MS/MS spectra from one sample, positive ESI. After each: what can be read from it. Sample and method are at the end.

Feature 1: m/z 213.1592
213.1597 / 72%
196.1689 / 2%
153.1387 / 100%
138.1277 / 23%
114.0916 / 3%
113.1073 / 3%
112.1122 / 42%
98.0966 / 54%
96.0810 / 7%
C11H21N2O2+; most likely C11H20N2O2 as [M+H]+. No structure assigned. Estimated probability 0.90. It comes off at 39.8 min.
Assigned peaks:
m/z 96.0810 C6H10N+
m/z 98.0966 C6H12N+
m/z 112.1122 C7H14N+
m/z 138.1277 C9H16N+ loss of C2H5NO2
m/z 153.1387 C9H17N2+ loss of C2H4O2
m/z 213.1597 C11H21N2O2+ precursor

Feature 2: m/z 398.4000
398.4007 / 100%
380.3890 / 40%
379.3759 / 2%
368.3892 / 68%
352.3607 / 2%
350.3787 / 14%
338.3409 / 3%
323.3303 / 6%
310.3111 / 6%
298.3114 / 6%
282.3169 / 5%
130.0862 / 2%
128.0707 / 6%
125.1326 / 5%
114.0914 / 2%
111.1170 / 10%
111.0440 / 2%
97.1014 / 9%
Best ion formula, uncertain: C25H52NO2+. Estimated probability 0.67. It comes off at 39.8 min.
Assigned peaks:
m/z 97.1014 C7H13+
m/z 111.1170 C8H15+
m/z 125.1326 C9H17+
m/z 282.3169 C19H40N+
m/z 298.3114 C19H40NO+
m/z 310.3111 C20H40NO+ loss of C5H12O
m/z 323.3303 C22H43O+ loss of C3H9NO
m/z 338.3409 C22H44NO+ loss of C3H8O
m/z 350.3787 C24H48N+ loss of CH4O2
m/z 368.3892 C24H50NO+ loss of CH2O
m/z 380.3890 C25H50NO+ loss of H2O
m/z 398.4007 C25H52NO2+ precursor

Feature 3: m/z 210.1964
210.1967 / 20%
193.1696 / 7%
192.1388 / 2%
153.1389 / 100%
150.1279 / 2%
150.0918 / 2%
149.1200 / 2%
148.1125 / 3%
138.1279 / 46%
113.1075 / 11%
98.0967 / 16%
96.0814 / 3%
C12H24N3+; most likely C12H23N3 as [M+H]+. No structure assigned. Estimated probability 0.85. It comes off at 39.9 min.
Assigned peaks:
m/z 98.0967 C6H12N+
m/z 113.1075 C6H13N2+ loss of C6H11N
m/z 138.1279 C9H16N+ loss of C3H8N2
m/z 153.1389 C9H17N2+ loss of C3H7N
m/z 193.1696 C12H21N2+ loss of NH3
m/z 210.1967 C12H24N3+ precursor

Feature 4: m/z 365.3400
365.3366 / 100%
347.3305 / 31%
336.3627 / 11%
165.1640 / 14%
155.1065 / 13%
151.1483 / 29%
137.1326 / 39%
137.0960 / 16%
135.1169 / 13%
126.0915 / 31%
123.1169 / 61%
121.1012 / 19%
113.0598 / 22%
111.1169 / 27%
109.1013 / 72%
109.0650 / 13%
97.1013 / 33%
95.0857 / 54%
C24H45O2+; most likely C24H44O2 as [M+H]+. No structure assigned. Estimated probability 0.91. It comes off at 40.3 min.
Assigned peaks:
m/z 95.0857 C7H11+
m/z 97.1013 C7H13+
m/z 109.0650 C7H9O+
m/z 109.1013 C8H13+
m/z 111.1169 C8H15+
m/z 113.0598 C6H9O2+
m/z 121.1012 C9H13+
m/z 123.1169 C9H15+
m/z 135.1169 C10H15+
m/z 137.0960 C9H13O+
m/z 137.1326 C10H17+
m/z 151.1483 C11H19+
m/z 155.1065 C9H15O2+
m/z 165.1640 C12H21+
m/z 347.3305 C24H43O+ loss of H2O

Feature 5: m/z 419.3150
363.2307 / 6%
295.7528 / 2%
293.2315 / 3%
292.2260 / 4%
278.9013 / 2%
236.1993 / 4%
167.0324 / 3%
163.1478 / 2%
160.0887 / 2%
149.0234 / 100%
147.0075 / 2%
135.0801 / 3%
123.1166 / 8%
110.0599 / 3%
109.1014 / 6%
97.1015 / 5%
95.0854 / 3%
C26H43O4+; most likely C26H42O4 as [M+H]+. No structure assigned. Estimated probability 0.93. It comes off at 40.3 min.
Assigned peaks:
m/z 97.1015 C7H13+
m/z 109.1014 C8H13+
m/z 123.1166 C9H15+
m/z 149.0234 C8H5O3+
Chance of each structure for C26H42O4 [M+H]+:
0.30 Diisononyl phthalate, CC(C)CCCCCCOC(=O)c1ccccc1C(=O)OCCCCCCC(C)C
0.03 Octyl decyl phthalate, CCCCCCCCCCOC(=O)c1ccccc1C(=O)OCCCCCCCC
0.03 Dinonyl phthalate, CCCCCCCCCOC(=O)c1ccccc1C(=O)OCCCCCCCCC
0.64 other

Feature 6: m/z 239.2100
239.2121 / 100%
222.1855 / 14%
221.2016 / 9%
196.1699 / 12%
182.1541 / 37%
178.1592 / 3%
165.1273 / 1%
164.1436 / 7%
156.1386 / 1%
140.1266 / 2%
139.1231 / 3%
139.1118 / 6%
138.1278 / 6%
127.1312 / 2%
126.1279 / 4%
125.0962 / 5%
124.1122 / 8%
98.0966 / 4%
The ion is C14H27N2O+. Estimated probability 0.95. It comes off at 40.4 min.
Assigned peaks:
m/z 98.0966 C6H12N+
m/z 124.1122 C8H14N+
m/z 125.0962 C8H13O+
m/z 126.1279 C8H16N+
m/z 138.1278 C9H16N+
m/z 139.1118 C9H15O+
m/z 139.1231 C8H15N2+
m/z 164.1436 C11H18N+ loss of C3H9NO
m/z 178.1592 C12H20N+ loss of C2H7NO
m/z 182.1541 C11H20NO+ loss of C3H7N
m/z 196.1699 C12H22NO+ loss of C2H5N
m/z 221.2016 C14H25N2+ loss of H2O
m/z 222.1855 C14H24NO+ loss of NH3
m/z 239.2121 C14H27N2O+ precursor

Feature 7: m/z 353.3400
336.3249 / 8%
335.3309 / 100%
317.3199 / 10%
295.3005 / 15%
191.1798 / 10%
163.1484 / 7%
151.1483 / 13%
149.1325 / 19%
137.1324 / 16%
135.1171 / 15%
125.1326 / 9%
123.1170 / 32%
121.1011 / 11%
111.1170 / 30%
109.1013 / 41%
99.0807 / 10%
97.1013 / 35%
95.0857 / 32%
C23H45O2+; most likely C23H44O2 as [M+H]+. No structure assigned. Estimated probability 0.81. It comes off at 40.5 min.
Assigned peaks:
m/z 95.0857 C7H11+
m/z 97.1013 C7H13+
m/z 99.0807 C6H11O+
m/z 109.1013 C8H13+
m/z 111.1170 C8H15+
m/z 121.1011 C9H13+
m/z 123.1170 C9H15+
m/z 125.1326 C9H17+
m/z 135.1171 C10H15+
m/z 137.1324 C10H17+
m/z 149.1325 C11H17+
m/z 151.1483 C11H19+
m/z 163.1484 C12H19+
m/z 191.1798 C14H23+
m/z 295.3005 C20H39O+ loss of C3H6O
m/z 317.3199 C23H41+ loss of 2 H2O
m/z 335.3309 C23H43O+ loss of H2O

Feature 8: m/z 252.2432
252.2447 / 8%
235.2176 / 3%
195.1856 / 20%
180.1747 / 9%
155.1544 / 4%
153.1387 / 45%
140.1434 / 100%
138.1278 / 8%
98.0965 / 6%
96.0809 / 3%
C15H30N3+; most likely C15H29N3 as [M+H]+. No structure assigned. Estimated probability 0.98. It comes off at 40.6 min.
Assigned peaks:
m/z 98.0965 C6H12N+
m/z 138.1278 C9H16N+
m/z 140.1434 C9H18N+
m/z 153.1387 C9H17N2+ loss of C6H13N
m/z 155.1544 C9H19N2+ loss of C6H11N
m/z 180.1747 C12H22N+ loss of C3H8N2
m/z 195.1856 C12H23N2+ loss of C3H7N
m/z 252.2447 C15H30N3+ precursor

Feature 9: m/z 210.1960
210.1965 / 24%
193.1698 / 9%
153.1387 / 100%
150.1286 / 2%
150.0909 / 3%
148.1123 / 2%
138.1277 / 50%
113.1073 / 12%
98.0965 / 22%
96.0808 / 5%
C12H24N3+; most likely C12H23N3 as [M+H]+. No structure assigned. Estimated probability 0.85. It comes off at 41.0 min.
Assigned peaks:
m/z 96.0808 C6H10N+
m/z 98.0965 C6H12N+
m/z 113.1073 C6H13N2+ loss of C6H11N
m/z 138.1277 C9H16N+ loss of C3H8N2
m/z 153.1387 C9H17N2+ loss of C3H7N
m/z 193.1698 C12H21N2+ loss of NH3
m/z 210.1965 C12H24N3+ precursor

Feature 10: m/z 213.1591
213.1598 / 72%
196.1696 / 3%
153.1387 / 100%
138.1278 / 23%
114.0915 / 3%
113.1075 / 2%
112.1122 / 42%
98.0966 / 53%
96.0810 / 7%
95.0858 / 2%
C11H21N2O2+; most likely C11H20N2O2 as [M+H]+. No structure assigned. Estimated probability 0.90. It comes off at 41.0 min.
Assigned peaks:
m/z 96.0810 C6H10N+
m/z 98.0966 C6H12N+
m/z 112.1122 C7H14N+
m/z 138.1278 C9H16N+ loss of C2H5NO2
m/z 153.1387 C9H17N2+ loss of C2H4O2
m/z 213.1598 C11H21N2O2+ precursor

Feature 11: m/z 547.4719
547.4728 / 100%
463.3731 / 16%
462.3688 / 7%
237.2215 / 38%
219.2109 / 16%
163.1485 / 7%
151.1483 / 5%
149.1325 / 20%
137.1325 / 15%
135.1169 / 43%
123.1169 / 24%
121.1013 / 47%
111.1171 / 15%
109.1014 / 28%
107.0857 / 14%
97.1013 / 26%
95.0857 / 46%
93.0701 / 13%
C35H63O4+; most likely C35H64O5 as [M+H-H2O]+. No structure assigned. Estimated probability 0.91. It comes off at 41.1 min.
Assigned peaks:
m/z 93.0701 C7H9+
m/z 95.0857 C7H11+
m/z 97.1013 C7H13+
m/z 107.0857 C8H11+
m/z 109.1014 C8H13+
m/z 111.1171 C8H15+
m/z 121.1013 C9H13+
m/z 123.1169 C9H15+
m/z 135.1169 C10H15+
m/z 137.1325 C10H17+
m/z 149.1325 C11H17+
m/z 151.1483 C11H19+
m/z 163.1485 C12H19+
m/z 219.2109 C16H27+
m/z 237.2215 C16H29O+
m/z 462.3688 C29H50O4+•
m/z 547.4728 C35H63O4+ precursor

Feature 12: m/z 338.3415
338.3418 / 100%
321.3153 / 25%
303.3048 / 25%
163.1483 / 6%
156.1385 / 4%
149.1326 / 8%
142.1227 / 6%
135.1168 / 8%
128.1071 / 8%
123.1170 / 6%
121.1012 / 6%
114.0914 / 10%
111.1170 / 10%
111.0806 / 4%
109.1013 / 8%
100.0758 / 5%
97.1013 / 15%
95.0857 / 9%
FA 22:1 amide, C22H43NO, [M+H]+ (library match). It comes off at 41.4 min.
Assigned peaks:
m/z 95.0857 C7H11+
m/z 97.1013 C7H13+
m/z 100.0758 C5H10NO+
m/z 109.1013 C8H13+
m/z 111.0806 C7H11O+
m/z 111.1170 C8H15+
m/z 114.0914 C6H12NO+
m/z 121.1012 C9H13+
m/z 123.1170 C9H15+
m/z 128.1071 C7H14NO+
m/z 135.1168 C10H15+
m/z 142.1227 C8H16NO+
m/z 149.1326 C11H17+
m/z 156.1385 C9H18NO+
m/z 163.1483 C12H19+
m/z 303.3048 C22H39+ loss of H2O + NH3
m/z 321.3153 C22H41O+ loss of NH3
m/z 338.3418 C22H44NO+ precursor

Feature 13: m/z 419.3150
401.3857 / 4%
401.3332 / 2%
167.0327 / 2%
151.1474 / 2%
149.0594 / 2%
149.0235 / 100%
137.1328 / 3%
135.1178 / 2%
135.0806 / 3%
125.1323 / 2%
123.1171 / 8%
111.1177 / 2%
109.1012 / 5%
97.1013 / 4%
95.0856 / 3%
C26H43O4+; most likely C26H42O4 as [M+H]+. No structure assigned. Estimated probability 0.93. It comes off at 41.4 min.
Assigned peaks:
m/z 97.1013 C7H13+
m/z 109.1012 C8H13+
m/z 123.1171 C9H15+
m/z 149.0235 C8H5O3+
Chance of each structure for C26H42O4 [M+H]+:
0.30 Diisononyl phthalate, CC(C)CCCCCCOC(=O)c1ccccc1C(=O)OCCCCCCC(C)C
0.03 Octyl decyl phthalate, CCCCCCCCCCOC(=O)c1ccccc1C(=O)OCCCCCCCC
0.03 Dinonyl phthalate, CCCCCCCCCOC(=O)c1ccccc1C(=O)OCCCCCCCCC
0.64 other

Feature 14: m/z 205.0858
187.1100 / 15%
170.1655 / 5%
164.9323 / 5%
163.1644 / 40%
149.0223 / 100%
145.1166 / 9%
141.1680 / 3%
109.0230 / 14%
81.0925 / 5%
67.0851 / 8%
The ion is C12H13O3+. Estimated probability 0.91. It comes off at 41.5 min.
Assigned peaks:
m/z 149.0223 C8H5O3+ loss of C4H8

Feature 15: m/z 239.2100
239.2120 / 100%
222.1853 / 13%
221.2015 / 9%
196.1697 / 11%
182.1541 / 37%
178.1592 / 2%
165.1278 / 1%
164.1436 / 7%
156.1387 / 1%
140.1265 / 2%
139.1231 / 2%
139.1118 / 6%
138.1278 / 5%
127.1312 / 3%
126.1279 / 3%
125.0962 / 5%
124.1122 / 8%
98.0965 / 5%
The ion is C14H27N2O+. Estimated probability 0.95. It comes off at 41.5 min.
Assigned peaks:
m/z 98.0965 C6H12N+
m/z 124.1122 C8H14N+
m/z 125.0962 C8H13O+
m/z 126.1279 C8H16N+
m/z 138.1278 C9H16N+
m/z 139.1118 C9H15O+
m/z 139.1231 C8H15N2+
m/z 164.1436 C11H18N+ loss of C3H9NO
m/z 178.1592 C12H20N+ loss of C2H7NO
m/z 182.1541 C11H20NO+ loss of C3H7N
m/z 196.1697 C12H22NO+ loss of C2H5N
m/z 221.2015 C14H25N2+ loss of H2O
m/z 222.1853 C14H24NO+ loss of NH3
m/z 239.2120 C14H27N2O+ precursor

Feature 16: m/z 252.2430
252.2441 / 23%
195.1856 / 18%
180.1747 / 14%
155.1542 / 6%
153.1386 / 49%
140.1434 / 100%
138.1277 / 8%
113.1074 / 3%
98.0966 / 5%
C15H30N3+; most likely C15H29N3 as [M+H]+. No structure assigned. Estimated probability 0.98. It comes off at 41.6 min.
Assigned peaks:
m/z 98.0966 C6H12N+
m/z 138.1277 C9H16N+
m/z 140.1434 C9H18N+
m/z 153.1386 C9H17N2+ loss of C6H13N
m/z 155.1542 C9H19N2+ loss of C6H11N
m/z 180.1747 C12H22N+ loss of C3H8N2
m/z 195.1856 C12H23N2+ loss of C3H7N
m/z 252.2441 C15H30N3+ precursor

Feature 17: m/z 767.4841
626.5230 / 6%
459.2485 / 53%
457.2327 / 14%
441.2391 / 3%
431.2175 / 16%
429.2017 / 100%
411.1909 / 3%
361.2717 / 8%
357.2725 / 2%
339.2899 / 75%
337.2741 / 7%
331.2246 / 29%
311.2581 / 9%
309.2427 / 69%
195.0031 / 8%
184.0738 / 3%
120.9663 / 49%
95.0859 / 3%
C40H73NaO10P+; most likely C40H73O10P as [M+Na]+. No structure assigned. Likely class: Glycerophospholipids. Estimated probability 0.93. It comes off at 41.8 min.
Assigned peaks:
m/z 195.0031 C3H9NaO6P+
m/z 309.2427 C19H33O3+
m/z 311.2581 C19H35O3+
m/z 331.2246 C19H32NaO3+
m/z 337.2741 C21H37O3+
m/z 339.2899 C21H39O3+

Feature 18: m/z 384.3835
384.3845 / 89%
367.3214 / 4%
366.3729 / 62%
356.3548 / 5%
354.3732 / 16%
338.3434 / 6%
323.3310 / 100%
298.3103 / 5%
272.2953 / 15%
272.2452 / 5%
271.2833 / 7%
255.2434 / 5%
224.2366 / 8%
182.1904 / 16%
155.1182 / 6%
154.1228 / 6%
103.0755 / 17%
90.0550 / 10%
C24H50NO2+; most likely C24H49NO2 as [M+H]+. No structure assigned. Estimated probability 0.84. It comes off at 41.9 min.
Assigned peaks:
m/z 90.0550 C3H8NO2+
m/z 103.0755 C5H11O2+
m/z 154.1228 C9H16NO+
m/z 182.1904 C12H24N+
m/z 224.2366 C15H30N+
m/z 272.2953 C17H38NO+
m/z 298.3103 C19H40NO+ loss of C5H10O
m/z 323.3310 C22H43O+ loss of C2H7NO
m/z 338.3434 C22H44NO+ loss of C2H6O
m/z 354.3732 C23H48NO+ loss of CH2O
m/z 356.3548 C22H46NO2+ loss of C2H4
m/z 366.3729 C24H48NO+ loss of H2O
m/z 384.3845 C24H50NO2+ precursor

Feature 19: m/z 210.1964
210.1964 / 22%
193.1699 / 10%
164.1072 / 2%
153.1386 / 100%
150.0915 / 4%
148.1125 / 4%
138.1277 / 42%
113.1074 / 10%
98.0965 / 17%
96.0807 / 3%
C12H24N3+; most likely C12H23N3 as [M+H]+. No structure assigned. Estimated probability 0.85. It comes off at 42.0 min.
Assigned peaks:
m/z 98.0965 C6H12N+
m/z 113.1074 C6H13N2+ loss of C6H11N
m/z 138.1277 C9H16N+ loss of C3H8N2
m/z 153.1386 C9H17N2+ loss of C3H7N
m/z 193.1699 C12H21N2+ loss of NH3
m/z 210.1964 C12H24N3+ precursor

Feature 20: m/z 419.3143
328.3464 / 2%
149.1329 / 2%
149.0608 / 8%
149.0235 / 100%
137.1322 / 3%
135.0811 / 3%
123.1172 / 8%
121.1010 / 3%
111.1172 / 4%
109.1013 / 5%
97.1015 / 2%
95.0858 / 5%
C26H43O4+; most likely C26H42O4 as [M+H]+. No structure assigned. Estimated probability 0.94. It comes off at 42.5 min.
Assigned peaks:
m/z 95.0858 C7H11+
m/z 109.1013 C8H13+
m/z 123.1172 C9H15+
m/z 149.0235 C8H5O3+
m/z 149.0608 C9H9O2+
Chance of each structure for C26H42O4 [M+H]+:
0.30 Diisononyl phthalate, CC(C)CCCCCCOC(=O)c1ccccc1C(=O)OCCCCCCC(C)C
0.03 Octyl decyl phthalate, CCCCCCCCCCOC(=O)c1ccccc1C(=O)OCCCCCCCC
0.03 Dinonyl phthalate, CCCCCCCCCOC(=O)c1ccccc1C(=O)OCCCCCCCCC
0.64 other

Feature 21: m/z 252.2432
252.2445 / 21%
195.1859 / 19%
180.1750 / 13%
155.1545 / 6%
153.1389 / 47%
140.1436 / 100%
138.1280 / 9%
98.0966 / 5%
C15H30N3+; most likely C15H29N3 as [M+H]+. No structure assigned. Estimated probability 0.98. It comes off at 42.7 min.
Assigned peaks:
m/z 98.0966 C6H12N+
m/z 138.1280 C9H16N+
m/z 140.1436 C9H18N+
m/z 153.1389 C9H17N2+ loss of C6H13N
m/z 155.1545 C9H19N2+ loss of C6H11N
m/z 180.1750 C12H22N+ loss of C3H8N2
m/z 195.1859 C12H23N2+ loss of C3H7N
m/z 252.2445 C15H30N3+ precursor

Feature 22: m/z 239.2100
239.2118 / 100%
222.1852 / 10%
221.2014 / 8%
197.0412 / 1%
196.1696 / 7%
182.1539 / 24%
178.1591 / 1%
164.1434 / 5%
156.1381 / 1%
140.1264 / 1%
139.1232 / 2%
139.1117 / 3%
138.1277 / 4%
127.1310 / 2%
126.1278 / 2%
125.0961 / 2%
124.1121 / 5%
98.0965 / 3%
The ion is C14H27N2O+. Estimated probability 0.95. It comes off at 42.8 min.
Assigned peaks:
m/z 98.0965 C6H12N+
m/z 124.1121 C8H14N+
m/z 125.0961 C8H13O+
m/z 126.1278 C8H16N+
m/z 138.1277 C9H16N+
m/z 139.1117 C9H15O+
m/z 139.1232 C8H15N2+
m/z 164.1434 C11H18N+ loss of C3H9NO
m/z 178.1591 C12H20N+ loss of C2H7NO
m/z 182.1539 C11H20NO+ loss of C3H7N
m/z 196.1696 C12H22NO+ loss of C2H5N
m/z 221.2014 C14H25N2+ loss of H2O
m/z 222.1852 C14H24NO+ loss of NH3
m/z 239.2118 C14H27N2O+ precursor

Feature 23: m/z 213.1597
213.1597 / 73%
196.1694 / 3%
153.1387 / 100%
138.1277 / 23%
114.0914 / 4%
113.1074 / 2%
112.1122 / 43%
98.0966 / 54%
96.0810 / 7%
C11H21N2O2+; most likely C11H20N2O2 as [M+H]+. No structure assigned. Estimated probability 0.90. It comes off at 43.1 min.
Assigned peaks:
m/z 96.0810 C6H10N+
m/z 98.0966 C6H12N+
m/z 112.1122 C7H14N+
m/z 138.1277 C9H16N+ loss of C2H5NO2
m/z 153.1387 C9H17N2+ loss of C2H4O2
m/z 213.1597 C11H21N2O2+ precursor

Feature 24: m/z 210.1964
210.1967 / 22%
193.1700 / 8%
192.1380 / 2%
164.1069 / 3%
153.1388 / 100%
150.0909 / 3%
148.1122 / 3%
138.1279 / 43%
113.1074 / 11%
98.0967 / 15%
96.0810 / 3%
C12H24N3+; most likely C12H23N3 as [M+H]+. No structure assigned. Estimated probability 0.85. It comes off at 43.1 min.
Assigned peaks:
m/z 98.0967 C6H12N+
m/z 113.1074 C6H13N2+ loss of C6H11N
m/z 138.1279 C9H16N+ loss of C3H8N2
m/z 153.1388 C9H17N2+ loss of C3H7N
m/z 193.1700 C12H21N2+ loss of NH3
m/z 210.1967 C12H24N3+ precursor

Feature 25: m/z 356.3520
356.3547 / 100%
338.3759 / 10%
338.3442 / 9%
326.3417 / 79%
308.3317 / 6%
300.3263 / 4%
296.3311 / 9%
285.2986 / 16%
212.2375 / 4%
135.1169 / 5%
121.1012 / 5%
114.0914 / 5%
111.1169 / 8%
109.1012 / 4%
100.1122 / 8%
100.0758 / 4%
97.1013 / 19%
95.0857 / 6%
C22H46NO2+; most likely C22H45NO2 as [M+H]+. No structure assigned. Estimated probability 0.94. It comes off at 43.3 min.
Assigned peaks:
m/z 95.0857 C7H11+
m/z 97.1013 C7H13+
m/z 100.0758 C5H10NO+
m/z 100.1122 C6H14N+
m/z 109.1012 C8H13+
m/z 111.1169 C8H15+
m/z 114.0914 C6H12NO+
m/z 121.1012 C9H13+
m/z 135.1169 C10H15+
m/z 212.2375 C14H30N+
m/z 296.3311 C20H42N+ loss of C2H4O2
m/z 300.3263 C19H42NO+ loss of C3H4O
m/z 308.3317 C21H42N+ loss of CH4O2
m/z 326.3417 C21H44NO+ loss of CH2O
m/z 338.3442 C22H44NO+ loss of H2O
m/z 356.3547 C22H46NO2+ precursor

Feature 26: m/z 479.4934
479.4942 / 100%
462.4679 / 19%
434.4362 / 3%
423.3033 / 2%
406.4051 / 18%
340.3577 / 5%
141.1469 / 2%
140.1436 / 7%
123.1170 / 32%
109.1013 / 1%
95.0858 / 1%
C31H63N2O+; most likely C31H62N2O as [M+H]+. No structure assigned. Estimated probability 0.98. It comes off at 43.5 min.
Assigned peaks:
m/z 123.1170 C9H15+
m/z 140.1436 C9H18N+
m/z 340.3577 C22H46NO+
m/z 406.4051 C27H52NO+ loss of C4H11N
m/z 434.4362 C29H56NO+ loss of C2H7N
m/z 462.4679 C31H60NO+ loss of NH3
m/z 479.4942 C31H63N2O+ precursor
Chance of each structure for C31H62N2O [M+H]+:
0.22 CCCCCCCCCCCCCCCCCCCCCC(=O)NC1CC(C)(C)NC(C)(C)C1 (in silico)
0.78 other

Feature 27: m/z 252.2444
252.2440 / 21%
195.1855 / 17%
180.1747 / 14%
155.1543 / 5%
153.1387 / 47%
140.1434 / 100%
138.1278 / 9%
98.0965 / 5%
C15H30N3+; most likely C15H29N3 as [M+H]+. No structure assigned. Estimated probability 0.98. It comes off at 43.7 min.
Assigned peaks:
m/z 98.0965 C6H12N+
m/z 138.1278 C9H16N+
m/z 140.1434 C9H18N+
m/z 153.1387 C9H17N2+ loss of C6H13N
m/z 155.1543 C9H19N2+ loss of C6H11N
m/z 180.1747 C12H22N+ loss of C3H8N2
m/z 195.1855 C12H23N2+ loss of C3H7N
m/z 252.2440 C15H30N3+ precursor

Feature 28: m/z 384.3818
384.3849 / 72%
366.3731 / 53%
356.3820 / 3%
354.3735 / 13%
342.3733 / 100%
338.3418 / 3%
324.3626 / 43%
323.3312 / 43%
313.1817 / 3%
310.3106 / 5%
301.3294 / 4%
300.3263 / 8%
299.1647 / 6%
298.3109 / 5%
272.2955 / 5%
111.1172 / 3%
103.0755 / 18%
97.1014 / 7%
Best ion formula, uncertain: C24H50NO2+. Estimated probability 0.78. It comes off at 44.1 min.
Assigned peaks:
m/z 97.1014 C7H13+
m/z 103.0755 C5H11O2+
m/z 272.2955 C17H38NO+
m/z 298.3109 C19H40NO+ loss of C5H10O
m/z 300.3263 C19H42NO+ loss of C5H8O
m/z 310.3106 C20H40NO+ loss of C4H10O
m/z 323.3312 C22H43O+ loss of C2H7NO
m/z 324.3626 C22H46N+ loss of C2H4O2
m/z 342.3733 C22H48NO+ loss of C2H2O
m/z 354.3735 C23H48NO+ loss of CH2O
m/z 366.3731 C24H48NO+ loss of H2O
m/z 384.3849 C24H50NO2+ precursor

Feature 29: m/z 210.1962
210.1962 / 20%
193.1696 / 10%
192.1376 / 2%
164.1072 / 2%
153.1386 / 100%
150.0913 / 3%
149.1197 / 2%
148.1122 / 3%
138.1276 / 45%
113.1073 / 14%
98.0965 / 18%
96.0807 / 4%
C12H24N3+; most likely C12H23N3 as [M+H]+. No structure assigned. Estimated probability 0.85. It comes off at 44.2 min.
Assigned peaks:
m/z 96.0807 C6H10N+
m/z 98.0965 C6H12N+
m/z 113.1073 C6H13N2+ loss of C6H11N
m/z 138.1276 C9H16N+ loss of C3H8N2
m/z 153.1386 C9H17N2+ loss of C3H7N
m/z 193.1696 C12H21N2+ loss of NH3
m/z 210.1962 C12H24N3+ precursor

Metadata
Sample origin: Homo sapiens
Acquired on: LTQ Orbitrap Velos
Treatment: mock infection
Method: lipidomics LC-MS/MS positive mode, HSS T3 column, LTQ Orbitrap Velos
Material: primary human airway epithelial cells
Time: 24 h
Study: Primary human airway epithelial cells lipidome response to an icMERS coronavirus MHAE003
